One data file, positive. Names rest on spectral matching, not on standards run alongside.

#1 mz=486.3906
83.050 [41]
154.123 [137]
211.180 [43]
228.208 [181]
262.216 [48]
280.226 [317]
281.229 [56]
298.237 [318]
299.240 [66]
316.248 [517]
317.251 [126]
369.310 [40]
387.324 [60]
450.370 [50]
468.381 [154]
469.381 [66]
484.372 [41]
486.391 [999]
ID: Formula only (level 4): C26H51N3O5, [M+H]+. Elutes at 250 s.
Peak formulas, by exact mass: 486.391: C26H52N3O5+ precursor; 468.381: C26H50N3O4+; 450.370: C26H48N3O3+; 387.324: C24H41N3O+•; 369.310: C21H41N2O3+; 316.248: C17H34NO4+; 298.237: C17H32NO3+; 280.226: C17H30NO2+; 262.216: C17H28NO+; 228.208: C12H26N3O+; 211.180: C12H23N2O+; 154.123: C9H16NO+; 83.050: C5H7O+

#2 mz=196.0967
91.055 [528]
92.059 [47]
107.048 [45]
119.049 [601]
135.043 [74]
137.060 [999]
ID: Composition C10H14NO3+; not identified further. Class: Phenols. (p = 1.00). Elutes at 60 s.
Peak formulas, by exact mass: 137.060: C8H9O2+; 119.049: C8H7O+; 107.048: C7H7O+

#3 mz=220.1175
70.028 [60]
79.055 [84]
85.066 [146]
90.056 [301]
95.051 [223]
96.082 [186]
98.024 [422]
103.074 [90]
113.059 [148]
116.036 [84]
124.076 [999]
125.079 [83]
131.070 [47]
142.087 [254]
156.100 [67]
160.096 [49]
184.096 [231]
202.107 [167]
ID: [M+H]+ of C9H17NO5. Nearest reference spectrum pantothenic acid, CC(C)(CO)C(O)C(=O)NCCC(=O)O; the fit is partial, so an isomer is as likely. (Organic oxygen compounds > Organooxygen compounds). Elutes at 38 s.
Peak formulas, by exact mass: 202.107: C9H16NO4+; 184.096: C9H14NO3+; 160.096: C7H14NO3+; 142.087: C7H12NO2+; 124.076: C7H10NO+; 113.059: C6H9O2+; 98.024: C4H4NO2+; 96.082: C6H10N+; 90.056: C3H8NO2+; 79.055: C6H7+; 70.028: C3H4NO+

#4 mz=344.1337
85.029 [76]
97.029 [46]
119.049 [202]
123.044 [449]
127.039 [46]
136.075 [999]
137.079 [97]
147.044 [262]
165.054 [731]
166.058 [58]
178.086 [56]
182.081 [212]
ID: Likely formula C15H21NO8 ([M+H]+, ion C15H22NO8+). (p = 0.98). Elutes at 20 s.
Peak formulas, by exact mass: 182.081: C9H12NO3+; 178.086: C10H12NO2+; 165.054: C9H9O3+; 147.044: C9H7O2+; 136.075: C8H10NO+; 127.039: C6H7O3+; 123.044: C7H7O2+; 119.049: C8H7O+; 97.029: C5H5O2+
Possible structures for C15H21NO8 [M+H]+ (probability): O=C(O)C(Cc1ccc(O)cc1)NC1OC(CO)C(O)C(O)C1O 43%; beta-Glucopyranosyl-O-tyrosine, NC(Cc1ccc(OC2OC(CO)C(O)C(O)C2O)cc1)C(=O)O 17%; not listed 40%

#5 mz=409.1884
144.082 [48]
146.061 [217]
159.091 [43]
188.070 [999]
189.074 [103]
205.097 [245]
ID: Composition C22H25N4O4+; not identified further. Class: Indoles and derivatives. (p = 0.99). Elutes at 56 s.
Peak formulas, by exact mass: 205.097: C11H13N2O2+; 188.070: C11H10NO2+; 159.091: C10H11N2+; 146.061: C9H8NO+; 144.082: C10H10N+
Possible structures for C11H12N2O2 [2M+H]+ (probability): Tryptophan, NC(Cc1c[nH]c2ccccc12)C(=O)O 30%; not listed 70%

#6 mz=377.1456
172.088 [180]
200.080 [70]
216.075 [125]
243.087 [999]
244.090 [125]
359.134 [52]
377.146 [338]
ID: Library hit: Riboflavin; C17H20N4O6; [M+H]+; Cc1cc2nc3c(=O)[nH]c(=O)nc-3n(CC(O)C(O)C(O)CO)c2cc1C. Elutes at 198 s.
Peak formulas, by exact mass: 377.146: C17H21N4O6+ precursor; 359.134: C17H19N4O5+; 216.075: C8H12N2O5+•; 172.088: C10H10N3+

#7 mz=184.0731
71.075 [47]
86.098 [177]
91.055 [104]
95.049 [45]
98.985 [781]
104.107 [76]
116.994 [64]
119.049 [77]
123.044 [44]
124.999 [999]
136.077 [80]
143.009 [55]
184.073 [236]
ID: Formula C5H15NO4P, ion [M]+. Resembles Phosphocholine (C[N+](C)(C)CCOP(=O)(O)O) but not peak for peak; possibly an isomer. Elutes at 17 s.
Peak formulas, by exact mass: 184.073: C5H15NO4P+ precursor; 124.999: C2H6O4P+; 104.107: C5H14NO+; 98.985: H4O4P+

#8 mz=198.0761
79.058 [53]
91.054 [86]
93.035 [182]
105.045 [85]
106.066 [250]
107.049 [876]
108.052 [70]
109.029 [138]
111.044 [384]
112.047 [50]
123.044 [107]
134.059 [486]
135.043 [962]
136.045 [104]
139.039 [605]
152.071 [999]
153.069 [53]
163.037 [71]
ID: Neutral formula C9H11NO4 ([M+H]+); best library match dopa, SMILES O=C(O)C(N)Cc1ccc(O)c(O)c1. Stereochemistry is not determined. Class: Carboxylic acids and derivatives. Elutes at 21 s.
Peak formulas, by exact mass: 152.071: C8H10NO2+; 139.039: C7H7O3+; 134.059: C8H8NO+; 111.044: C6H7O2+ (piece *c1ccc(O)c(O)c1); 107.049: C7H7O+ hydroxybenzyl; 106.066: C7H8N+; 91.054: C7H7+ benzyl/tropylium

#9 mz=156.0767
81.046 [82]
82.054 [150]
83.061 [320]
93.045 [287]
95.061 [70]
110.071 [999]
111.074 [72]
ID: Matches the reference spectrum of histidine. Formula C6H9N3O2, ion [M+H]+, structure NC(Cc1cnc[nH]1)C(=O)O. Stereochemistry is not determined. Elutes at 15 s.
Peak formulas, by exact mass: 110.071: C5H8N3+ histidine immonium; 95.061: C5H7N2+; 93.045: C5H5N2+; 83.061: C4H7N2+ (piece *Cc1cnc[nH]1); 81.046: C4H5N2+ (piece *Cc1cnc[nH]1)

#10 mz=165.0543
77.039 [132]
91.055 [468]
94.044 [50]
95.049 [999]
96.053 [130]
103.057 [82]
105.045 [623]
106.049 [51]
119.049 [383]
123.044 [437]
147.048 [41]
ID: Composition C9H9O3+; not identified further. (p = 1.00). Elutes at 22 s.
Peak formulas, by exact mass: 123.044: C7H7O2+; 119.049: C8H7O+; 95.049: C6H7O+; 91.055: C7H7+; 77.039: C6H5+

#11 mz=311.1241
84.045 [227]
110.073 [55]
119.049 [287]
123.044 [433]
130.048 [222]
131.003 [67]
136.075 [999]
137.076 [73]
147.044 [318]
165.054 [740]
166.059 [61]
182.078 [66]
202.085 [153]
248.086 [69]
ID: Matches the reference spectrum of Glutamyltyrosine. Formula C14H18N2O6, ion [M+H]+, structure NC(CCC(O)=NC(Cc1ccc(O)cc1)C(=O)O)C(=O)O. A positional isomer or stereoisomer could give the same spectrum. Class: Organic acids and derivatives > Carboxylic acids and derivatives. Elutes at 34 s.
Peak formulas, by exact mass: 165.054: C9H9O3+ (piece *C(Cc1ccc(O)cc1)C(=O)O); 147.044: C9H7O2+; 136.075: C8H10NO+ tyrosine immonium; 123.044: C7H7O2+; 119.049: C8H7O+; 84.045: C4H6NO+

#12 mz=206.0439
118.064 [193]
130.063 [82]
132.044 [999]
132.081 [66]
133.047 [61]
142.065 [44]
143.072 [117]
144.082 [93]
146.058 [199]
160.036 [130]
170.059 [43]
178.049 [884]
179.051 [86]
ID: Likely formula C10H7NO4 ([M+H]+, ion C10H8NO4+). (p = 0.97). Elutes at 63 s.
Peak formulas, by exact mass: 178.049: C9H8NO3+; 132.044: C8H6NO+
Possible structures for C10H7NO4 [M+H]+ (probability): xanthurenic acid, O=C(O)c1cc(O)c2cccc(O)c2n1 23%; 3-hydroxykynurenic acid, O=C(O)c1[nH]c2ccccc2c(=O)c1O 3%; not listed 74%

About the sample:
Source given for the study: food metagenome
MS platform: maXis
Extract: ethanol
Method: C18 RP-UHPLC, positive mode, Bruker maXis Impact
Food type: Worm
Setting: food
Material: wax worm (center piece)
Title: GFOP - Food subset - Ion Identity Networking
Tags: GFOP, Food, FoodOmics, untargeted metabolomics
MassIVE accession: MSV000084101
